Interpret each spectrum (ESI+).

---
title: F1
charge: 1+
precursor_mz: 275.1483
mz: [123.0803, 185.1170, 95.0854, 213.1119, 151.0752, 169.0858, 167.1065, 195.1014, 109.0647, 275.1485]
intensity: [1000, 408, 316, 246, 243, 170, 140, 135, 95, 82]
annotation: ["C8H11O+ (C5H12O5 lost)", "C10H17O3+ (C3H6O3 lost)", "C7H11+ (C6H12O6 lost)", "C11H17O4+ (C2H6O2 lost)", "C9H11O2+ (C4H12O4 lost)", "C9H13O3+ (C4H10O3 lost)", "C10H15O2+ (C3H8O4 lost)", "C11H15O3+ (C2H8O3 lost)", "C7H9O+ (C6H14O5 lost)", "C13H23O6+ precursor"]
ID: Ion formula C13H23O6+; adduct and structure open. It comes off at 161 s.

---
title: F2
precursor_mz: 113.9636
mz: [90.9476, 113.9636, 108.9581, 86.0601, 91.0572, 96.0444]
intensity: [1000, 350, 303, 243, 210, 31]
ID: No confident match or formula. It comes off at 85 s.

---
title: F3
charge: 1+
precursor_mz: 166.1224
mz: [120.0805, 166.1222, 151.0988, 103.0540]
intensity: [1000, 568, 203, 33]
annotation: ["C8H10N+ (C2H6O lost)", "C10H16NO+ precursor", "C9H13NO+•", null]
ID: Ion formula C10H16NO+; adduct and structure open. It comes off at 28 s.

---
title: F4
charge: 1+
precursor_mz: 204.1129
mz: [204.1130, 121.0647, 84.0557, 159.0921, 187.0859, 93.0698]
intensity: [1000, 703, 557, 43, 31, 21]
annotation: ["C11H14N3O+ precursor", "C8H9O+ (C3H5N3 lost)", "C3H6N3+ (C8H8O lost)", "C10H11N2+ (CH3NO lost)", "C11H11N2O+ (NH3 lost)", null]
ID: Ion C11H14N3O+, likely [M+H]+ of C11H13N3O; structure open. It comes off at 40 s.

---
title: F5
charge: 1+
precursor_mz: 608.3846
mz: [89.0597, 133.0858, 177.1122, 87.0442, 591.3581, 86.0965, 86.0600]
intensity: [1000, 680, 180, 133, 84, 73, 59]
annotation: ["C4H9O2+", "C6H13O3+", "C8H17O4+", "C4H7O2+", "C26H55O14+ (NH3 lost)", null, null]
ID: Ion formula C26H58NO14+; adduct and structure open. It comes off at 141 s.

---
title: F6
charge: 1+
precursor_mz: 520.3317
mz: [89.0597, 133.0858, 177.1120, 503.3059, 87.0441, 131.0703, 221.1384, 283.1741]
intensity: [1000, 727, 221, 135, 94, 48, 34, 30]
annotation: ["C4H9O2+ from *CCOCCO", "C6H13O3+ from *CCOCCOCCO", "C8H17O4+ from *CCOCCOCCOCCO", "C22H47O12+ (NH3 lost)", "C4H7O2+", "C6H11O3+", "C10H21O5+ from *CCOCCOCCOCCOCCO", null]
ID: [M+NH4]+ of undecaethylene glycol (C22H46O12); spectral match. OCCOCCOCCOCCOCCOCCOCCOCCOCCOCCOCCO. It comes off at 132 s.

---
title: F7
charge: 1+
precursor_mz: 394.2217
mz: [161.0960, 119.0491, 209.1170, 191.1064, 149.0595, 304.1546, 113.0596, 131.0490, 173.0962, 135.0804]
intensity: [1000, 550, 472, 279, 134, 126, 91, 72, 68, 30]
annotation: ["C11H13O+", "C8H7O+", "C12H17O3+ (C9H15NO3 lost)", "C12H15O2+", "C9H9O2+", "C17H22NO4+ (C4H10O2 lost)", "C6H9O2+", "C9H7O+", "C12H13O+", null]
ID: Ion formula C21H32NO6+; adduct and structure open. Class: Benzene and substituted derivatives. It comes off at 207 s.

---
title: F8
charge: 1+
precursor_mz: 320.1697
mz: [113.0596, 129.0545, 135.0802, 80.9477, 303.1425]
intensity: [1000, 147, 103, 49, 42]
annotation: ["C6H9O2+", "C6H9O3+ (C8H17NO4 lost)", "C9H11O+ (C5H15NO6 lost)", null, "C14H23O7+ (NH3 lost)"]
ID: Ion formula C14H26NO7+; adduct and structure open. It comes off at 202 s.

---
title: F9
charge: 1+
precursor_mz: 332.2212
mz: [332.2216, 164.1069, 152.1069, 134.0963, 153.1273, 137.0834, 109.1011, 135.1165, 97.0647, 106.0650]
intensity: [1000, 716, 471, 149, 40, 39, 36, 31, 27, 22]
annotation: ["C20H30NO3+ precursor", "C10H14NO+ (C10H16O2 lost)", "C9H14NO+ (C11H16O2 lost)", "C9H12N+ (C11H18O3 lost)", "C10H17O+ (C10H13NO2 lost)", null, "C8H13+", "C10H15+ (C10H15NO3 lost)", null, null]
ID: Ion formula C20H30NO3+; adduct and structure open. It comes off at 200 s.

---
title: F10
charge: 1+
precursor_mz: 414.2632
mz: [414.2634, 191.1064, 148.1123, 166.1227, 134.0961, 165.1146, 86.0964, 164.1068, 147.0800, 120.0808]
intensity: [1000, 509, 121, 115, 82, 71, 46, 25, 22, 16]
annotation: ["C25H36NO4+ precursor", "C12H15O2+", "C10H14N+", "C10H16NO+", "C9H12N+", "C10H15NO+•", "C5H12N+", "C10H14NO+", "C10H11O+", null]
ID: Ion formula C25H36NO4+; adduct and structure open. It comes off at 166 s.

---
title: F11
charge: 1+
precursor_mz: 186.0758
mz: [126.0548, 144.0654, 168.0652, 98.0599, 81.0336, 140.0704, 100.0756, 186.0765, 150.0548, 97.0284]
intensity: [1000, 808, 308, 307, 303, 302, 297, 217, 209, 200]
annotation: ["C6H8NO2+ (C2H4O2 lost)", "C6H10NO3+ (C2H2O lost)", "C8H10NO3+ (H2O lost)", "C5H8NO+ (C3H4O3 lost)", "C5H5O+ (C3H7NO3 lost)", "C7H10NO2+ (CH2O2 lost)", "C5H10NO+ (C3H2O3 lost)", "C8H12NO4+ precursor", "C8H8NO2+ (2 H2O lost)", "C5H5O2+ (C3H7NO2 lost)"]
ID: Ion formula C8H12NO4+; adduct and structure open. It comes off at 29 s.

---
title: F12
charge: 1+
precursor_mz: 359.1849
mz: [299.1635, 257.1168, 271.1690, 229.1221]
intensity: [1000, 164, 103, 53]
annotation: ["C19H23O3+ (C2H4O2 lost)", "C16H17O3+ (C5H10O2 lost)", "C18H23O2+ (C3H4O3 lost)", "C15H17O2+ (C6H10O3 lost)"]
ID: Ion formula C21H27O5+; adduct and structure open. Class: Prenol lipids. It comes off at 226 s.

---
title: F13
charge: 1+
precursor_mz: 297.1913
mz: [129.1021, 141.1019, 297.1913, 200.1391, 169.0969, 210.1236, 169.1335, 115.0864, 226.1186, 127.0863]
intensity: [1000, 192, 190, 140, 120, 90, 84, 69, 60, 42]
annotation: ["C6H13N2O+ (C8H12N2O2 lost)", "C7H13N2O+ (C7H12N2O2 lost)", "C14H25N4O3+ precursor", "C9H18N3O2+ (C5H7NO lost)", "C8H13N2O2+ (C6H12N2O lost)", "C10H16N3O2+ (C4H9NO lost)", "C9H17N2O+ (C5H8N2O2 lost)", "C5H11N2O+ (C9H14N2O2 lost)", "C10H16N3O3+ (C4H9N lost)", "C6H11N2O+ (C8H14N2O2 lost)"]
ID: Ion formula probably C14H25N4O3+. Class: Carboxylic acids and derivatives. It comes off at 33 s.
Candidates for C14H24N4O3 [M+H]+, with the chance of each: CC1NC(=O)C(CCCCN)NC(=O)C2CCCN2C1=O, p=9% | CC1NC(=O)C2CCCN2C(=O)C(CCCN)N(C)C1=O (in silico), p=5% | CC1NC(=O)C2CCCN2C(=O)C(CCCCN)NC1=O (in silico), p=4% | not listed, p=82%

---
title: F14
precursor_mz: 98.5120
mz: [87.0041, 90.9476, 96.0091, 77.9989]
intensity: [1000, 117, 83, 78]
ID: Unknown. It comes off at 69 s.

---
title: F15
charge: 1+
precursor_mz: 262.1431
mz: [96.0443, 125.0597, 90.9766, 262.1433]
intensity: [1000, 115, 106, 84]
annotation: ["C5H6NO+ (C10H14O2 lost)", "C7H9O2+ (C8H11NO lost)", null, "C15H20NO3+ precursor"]
ID: Ion formula probably C15H20NO3+. It comes off at 185 s.

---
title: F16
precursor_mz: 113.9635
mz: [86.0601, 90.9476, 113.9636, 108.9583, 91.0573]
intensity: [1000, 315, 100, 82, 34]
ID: No confident match or formula. It comes off at 35 s.

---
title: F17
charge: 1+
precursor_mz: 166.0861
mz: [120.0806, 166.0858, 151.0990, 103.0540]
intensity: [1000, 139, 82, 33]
annotation: ["C8H10N+ (CH2O2 lost)", "C9H12NO2+ precursor", null, "C8H7+ (CH5NO2 lost)"]
ID: Putatively Phenylalanine (C9H11NO2, [M+H]+): c1cccc(CC(N)C(=O)O)c1. It comes off at 37 s.

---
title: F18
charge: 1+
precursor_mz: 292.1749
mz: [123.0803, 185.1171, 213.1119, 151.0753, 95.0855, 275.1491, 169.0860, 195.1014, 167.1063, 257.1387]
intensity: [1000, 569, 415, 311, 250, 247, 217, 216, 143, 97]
annotation: ["C8H11O+ (C5H15NO5 lost)", "C10H17O3+ (C3H9NO3 lost)", "C11H17O4+ (C2H9NO2 lost)", "C9H11O2+ (C4H15NO4 lost)", "C7H11+ (C6H15NO6 lost)", "C13H23O6+ (NH3 lost)", null, "C11H15O3+ (C2H11NO3 lost)", "C10H15O2+ (C3H11NO4 lost)", "C13H21O5+ (H2O + NH3 lost)"]
ID: Ion formula C13H26NO6+; adduct and structure open. It comes off at 161 s.

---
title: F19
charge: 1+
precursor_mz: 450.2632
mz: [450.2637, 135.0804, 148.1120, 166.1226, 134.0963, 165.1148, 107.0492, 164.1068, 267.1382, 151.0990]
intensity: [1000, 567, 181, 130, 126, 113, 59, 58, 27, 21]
annotation: ["C28H36NO4+ precursor", "C9H11O+", "C10H14N+", "C10H16NO+", "C9H12N+", "C10H15NO+•", "C7H7O+", "C10H14NO+", "C18H19O2+ (C10H17NO2 lost)", null]
ID: Ion formula C28H36NO4+; adduct and structure open. Class: Benzene and substituted derivatives. It comes off at 187 s.

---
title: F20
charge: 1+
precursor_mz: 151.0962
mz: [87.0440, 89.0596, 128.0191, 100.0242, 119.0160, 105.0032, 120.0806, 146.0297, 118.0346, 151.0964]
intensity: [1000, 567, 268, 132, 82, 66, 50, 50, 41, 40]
annotation: ["C4H7O2+ (C2H8O2 lost)", "C4H9O2+ (C2H6O2 lost)", null, null, null, null, null, null, null, "C6H15O4+ precursor"]
ID: Ion formula C6H15O4+; adduct and structure open. Class: Organooxygen compounds. It comes off at 26 s.

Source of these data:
Sample origin: Homo sapiens
Mass spectrometer: Q Exactive
Study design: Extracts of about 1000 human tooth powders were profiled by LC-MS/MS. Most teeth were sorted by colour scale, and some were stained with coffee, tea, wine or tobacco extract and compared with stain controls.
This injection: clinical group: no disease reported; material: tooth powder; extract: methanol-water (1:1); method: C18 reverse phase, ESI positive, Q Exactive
Dataset: phase2 1000 teeth
